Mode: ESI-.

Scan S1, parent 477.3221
159.0661=100[C7H11O4-]  477.3246=75[C28H45O6- precursor]  59.0135=31[C2H3O2-]  317.2485=14[C21H33O2-]
459.3117=10[C28H43O5- loss of H2O]
Assignment: Likely formula C28H46O6 ([M-H]-, ion C28H45O6-). (p = 0.98).

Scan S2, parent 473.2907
473.2910=100[C28H41O6- precursor]  155.0716=20[C8H11O3-]  85.0294=11[C4H5O2-]  109.0659=9[C7H9O-]
113.0610=6[C6H9O2-]  429.3011=6[C27H41O4- loss of CO2]  411.2915=4[C27H39O3- loss of CH2O3]  137.0610=3[C8H9O2-]
59.0135=3[C2H3O2-]  57.0342=3[C3H5O-]
Assignment: Composition C28H41O6-; not identified further. (p = 1.00).

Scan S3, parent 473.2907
473.2907=100[C28H41O6- precursor]  155.0714=18[C8H11O3-]  85.0294=10[C4H5O2-]  109.0659=8[C7H9O-]
113.0609=6[C6H9O2-]  137.0608=4[C8H9O2-]  429.3003=3[C27H41O4- loss of CO2]  411.2904=3[C27H39O3- loss of CH2O3]
59.0135=3[C2H3O2-]  57.0343=2[C3H5O-]
Assignment: Composition C28H41O6-; not identified further. Likely class: Organooxygen compounds. (p = 1.00).

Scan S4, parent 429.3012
429.3018=100[C27H41O4- precursor]  109.0660=28[C7H9O-]  275.2383=11[C19H31O-]  385.3128=8
383.2961=4[C26H39O2- loss of CH2O2]  107.0503=3[C7H7O-]
Assignment: Composition C27H41O4-; not identified further. (p = 1.00).

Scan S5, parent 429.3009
429.3013=100[C27H41O4- precursor]  109.0660=68[C7H9O-]  107.0504=26[C7H7O-]  275.2381=21[C19H31O-]
385.3118=12[C26H41O2- loss of CO2]  327.2690=9[C23H35O-]
Assignment: Composition C27H41O4-; not identified further. (p = 1.00).

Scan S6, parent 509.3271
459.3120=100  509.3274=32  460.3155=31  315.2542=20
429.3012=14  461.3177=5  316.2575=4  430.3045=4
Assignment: Unknown.

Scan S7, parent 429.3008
429.3015=100[C27H41O4- precursor]  109.0660=26[C7H9O-]  275.2381=11[C19H31O-]  385.3129=9
Assignment: Composition C27H41O4-; not identified further. (p = 1.00).

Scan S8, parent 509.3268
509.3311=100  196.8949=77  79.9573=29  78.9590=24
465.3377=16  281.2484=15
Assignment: Unassigned.

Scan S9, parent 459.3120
459.3123=100[C28H43O5- precursor]  59.0136=12[C2H3O2-]  325.2538=9[C23H33O-]  415.3219=5[C27H43O3- loss of CO2]
441.3010=4[C28H41O4- loss of H2O]  355.3012=3[C25H39O-]  423.2904=3[C28H39O3- loss of 2 H2O]  399.2910=2[C26H39O3- loss of C2H4O2]
397.3122=2[C27H41O2- loss of CH2O3]
Assignment: Composition C28H43O5-; not identified further. (p = 1.00).

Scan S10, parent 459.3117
459.3120=100[C28H43O5- precursor]  59.0135=46[C2H3O2-]  415.3220=12[C27H43O3- loss of CO2]  355.3004=7[C25H39O-]
325.2537=6[C23H33O-]  399.2910=5[C26H39O3- loss of C2H4O2]  441.3006=3[C28H41O4- loss of H2O]
Assignment: Composition C28H43O5-; not identified further. (p = 1.00).

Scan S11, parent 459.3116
459.3121=100[C28H43O5- precursor]  59.0135=16[C2H3O2-]  415.3227=6[C27H43O3- loss of CO2]  355.3011=4[C25H39O-]
399.2902=2[C26H39O3- loss of C2H4O2]  397.3107=1[C27H41O2- loss of CH2O3]  441.3001=1[C28H41O4- loss of H2O]  325.2539=1[C23H33O-]
379.3002=1[C27H39O- loss of CH4O4]
Assignment: Composition C28H43O5-; not identified further. (p = 1.00).

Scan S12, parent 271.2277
271.2280=100[C16H31O3- precursor]  225.2225=31[C15H29O- loss of CH2O2]
Assignment: Composition C16H31O3-; not identified further. (p = 1.00).

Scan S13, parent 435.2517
152.9957=100[C3H6O5P-]  78.9589=82[O3P-]  435.2474=18[C21H40O7P- precursor]  96.9695=7[H2O4P-]
96.9600=4
Assignment: Likely formula C21H41O7P ([M-H]-, ion C21H40O7P-). (p = 0.99).

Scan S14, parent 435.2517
152.9960=100[C3H6O5P-]  78.9589=62[O3P-]  435.2509=14[C21H40O7P- precursor]  96.9697=8[H2O4P-]
Assignment: Likely formula C21H41O7P ([M-H]-, ion C21H40O7P-). (p = 1.00).

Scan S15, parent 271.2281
271.2283=100[C16H31O3- precursor]  225.2227=26[C15H29O- loss of CH2O2]
Assignment: Composition C16H31O3-; not identified further. (p = 1.00).

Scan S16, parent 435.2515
152.9959=100[C3H6O5P-]  78.9589=67[O3P-]  435.2523=13[C21H40O7P- precursor]  96.9696=8[H2O4P-]
Assignment: Likely formula C21H41O7P ([M-H]-, ion C21H40O7P-). Likely class: Glycerophospholipids. (p = 1.00).

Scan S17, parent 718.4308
279.2334=100[C18H31O2-]  658.4105=70[C34H61NO9P- loss of C2H4O2]  718.4279=42[C36H65NO11P- precursor]  171.1030=38[C9H15O3-]
61.9881=7  672.4240=5[C35H63NO9P- loss of CH2O2]
Assignment: Composition C36H65NO11P-; not identified further. (p = 0.99).

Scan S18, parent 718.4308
658.4102=100[C34H61NO9P- loss of C2H4O2]  171.1030=99[C9H15O3-]  718.4280=53[C36H65NO11P- precursor]  279.2332=53[C18H31O2-]
672.4263=6[C35H63NO9P- loss of CH2O2]  504.3108=5[C25H47NO7P-]  78.9589=5[O3P-]
Assignment: Composition C36H65NO11P-; not identified further. Likely class: Glycerophospholipids. (p = 0.99).

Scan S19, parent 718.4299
171.1027=100[C9H15O3-]  658.4094=92[C34H61NO9P- loss of C2H4O2]  718.4291=60[C36H65NO11P- precursor]  279.2329=52[C18H31O2-]
Assignment: Composition C36H65NO11P-; not identified further. (p = 0.99).

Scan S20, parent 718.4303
279.2331=100[C18H31O2-]  658.4097=66[C34H61NO9P- loss of C2H4O2]  171.1028=47[C9H15O3-]  78.9589=22[O3P-]
396.1796=6[C16H31NO8P-]  61.9880=5
Assignment: Composition C36H65NO11P-; not identified further. Likely class: Glycerophospholipids. (p = 0.99).

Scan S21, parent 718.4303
171.1029=100[C9H15O3-]  658.4097=54[C34H61NO9P- loss of C2H4O2]  279.2330=42[C18H31O2-]  78.9589=29[O3P-]
Assignment: Composition C36H65NO11P-; not identified further. (p = 0.99).

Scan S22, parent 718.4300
279.2329=100[C18H31O2-]  658.4096=66[C34H61NO9P- loss of C2H4O2]  171.1028=47[C9H15O3-]  78.9589=22[O3P-]
Assignment: Composition C36H65NO11P-; not identified further. Likely class: Glycerophospholipids. (p = 0.99).

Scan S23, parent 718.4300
171.1027=100[C9H15O3-]  658.4096=53[C34H61NO9P- loss of C2H4O2]  279.2328=43[C18H31O2-]  78.9590=28[O3P-]
Assignment: Composition C36H65NO11P-; not identified further. (p = 0.99).

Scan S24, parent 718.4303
279.2328=100[C18H31O2-]  658.4097=82[C34H61NO9P- loss of C2H4O2]  718.4297=46[C36H65NO11P- precursor]  171.1024=35[C9H15O3-]
672.4252=5[C35H63NO9P- loss of CH2O2]
Assignment: Composition C36H65NO11P-; not identified further. (p = 0.99).

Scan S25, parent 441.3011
441.3031=100[C28H41O4- precursor]  327.2698=54[C23H35O-]  397.3122=40[C27H41O2- loss of CO2]  379.3013=23[C27H39O- loss of CH2O3]
325.2539=10[C23H33O-]  323.2744=10[C24H35-]  337.2543=9[C24H33O-]  361.2906=7[C27H37- loss of CH4O4]
341.2857=5[C24H37O-]
Assignment: Likely formula C28H42O4 ([M-H]-, ion C28H41O4-). (p = 0.98).
